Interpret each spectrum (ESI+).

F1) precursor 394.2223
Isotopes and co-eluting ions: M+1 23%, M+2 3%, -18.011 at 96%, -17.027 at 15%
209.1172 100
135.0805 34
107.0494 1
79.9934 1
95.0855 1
Composition C21H32NO6+; not identified further. tR 226 s.
Peak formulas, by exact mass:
209.1172 = C12H17O3+
135.0805 = C9H11O+

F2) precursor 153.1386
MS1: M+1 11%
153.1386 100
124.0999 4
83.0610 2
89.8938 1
Composition C9H17N2+; not identified further. tR 226 s.
Peak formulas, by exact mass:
153.1386 = C9H17N2+ (precursor)
83.0610 = C4H7N2+ loss of C5H10

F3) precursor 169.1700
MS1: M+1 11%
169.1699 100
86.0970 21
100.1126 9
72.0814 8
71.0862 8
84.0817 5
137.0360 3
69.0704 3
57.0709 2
Composition C10H21N2+; not identified further. tR 228 s.
Peak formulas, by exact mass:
169.1699 = C10H21N2+ (precursor)
100.1126 = C6H14N+ loss of C4H7N
86.0970 = C5H12N+ loss of C5H9N
84.0817 = C5H10N+ loss of C5H11N
72.0814 = C4H10N+ loss of C6H11N
71.0862 = C5H11+ loss of C5H10N2
69.0704 = C5H9+
57.0709 = C4H9+

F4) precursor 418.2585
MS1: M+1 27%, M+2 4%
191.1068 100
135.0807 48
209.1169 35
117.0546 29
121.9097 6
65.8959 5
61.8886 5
Likely formula C24H32O5 ([M+NH4]+, ion C24H36NO5+). tR 230 s.
Candidates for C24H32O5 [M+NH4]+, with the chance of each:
27% CCCOCC(O)COc1ccc(C(C)(C)c2ccc(OCC3CO3)cc2)cc1
16% CC(C)OCC(O)COc1ccc(C(C)(C)c2ccc(OCC3CO3)cc2)cc1 (in silico)
57% something else
Peak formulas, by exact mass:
209.1169 = C12H17O3+
191.1068 = C12H15O2+
135.0807 = C9H11O+
117.0546 = C5H9O3+

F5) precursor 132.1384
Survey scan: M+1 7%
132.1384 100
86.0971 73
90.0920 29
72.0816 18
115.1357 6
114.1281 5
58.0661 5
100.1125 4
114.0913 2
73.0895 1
Composition C7H18NO+; not identified further. tR 230 s.
Peak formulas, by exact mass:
132.1384 = C7H18NO+ (precursor)
114.1281 = C7H16N+ loss of H2O
100.1125 = C6H14N+ loss of CH4O
90.0920 = C4H12NO+ loss of C3H6
86.0971 = C5H12N+ loss of C2H6O
72.0816 = C4H10N+ loss of C3H8O
58.0661 = C3H8N+ loss of C4H10O

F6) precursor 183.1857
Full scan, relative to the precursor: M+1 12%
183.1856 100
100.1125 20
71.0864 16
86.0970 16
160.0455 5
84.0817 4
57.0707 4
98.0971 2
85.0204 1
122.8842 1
Composition C11H23N2+; not identified further. tR 231 s.
Peak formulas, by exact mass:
183.1856 = C11H23N2+ (precursor)
100.1125 = C6H14N+ loss of C5H9N
98.0971 = C6H12N+ loss of C5H11N
86.0970 = C5H12N+ loss of C6H11N
84.0817 = C5H10N+ loss of C6H13N
71.0864 = C5H11+
57.0707 = C4H9+

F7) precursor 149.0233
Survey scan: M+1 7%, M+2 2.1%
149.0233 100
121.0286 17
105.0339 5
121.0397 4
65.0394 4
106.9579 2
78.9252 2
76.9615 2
Composition C8H5O3+; not identified further. tR 231 s.
Peak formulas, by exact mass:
149.0233 = C8H5O3+ (precursor)
121.0286 = C7H5O2+ loss of CO
105.0339 = C7H5O+ loss of CO2
65.0394 = C5H5+ loss of C3O3

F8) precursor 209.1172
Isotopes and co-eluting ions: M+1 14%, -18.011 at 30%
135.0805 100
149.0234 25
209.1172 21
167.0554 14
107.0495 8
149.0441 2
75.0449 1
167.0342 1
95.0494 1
Composition C12H17O3+; not identified further. May be an in-source fragment. tR 232 s.
Peak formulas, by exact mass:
209.1172 = C12H17O3+ (precursor)
135.0805 = C9H11O+ loss of C3H6O2
107.0495 = C7H7O+

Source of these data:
Sample origin: Homo sapiens
Acquired on: Thermo Scientific Q Exactive Orbitrap
Run details: time: run-in start (before transplantation); treatment: intracerebroventricular transplantation of allogeneic neural stem cells; method: lipidomics positive mode; clinical group: secondary progressive multiple sclerosis; material: cerebrospinal fluid; time group: START
Study: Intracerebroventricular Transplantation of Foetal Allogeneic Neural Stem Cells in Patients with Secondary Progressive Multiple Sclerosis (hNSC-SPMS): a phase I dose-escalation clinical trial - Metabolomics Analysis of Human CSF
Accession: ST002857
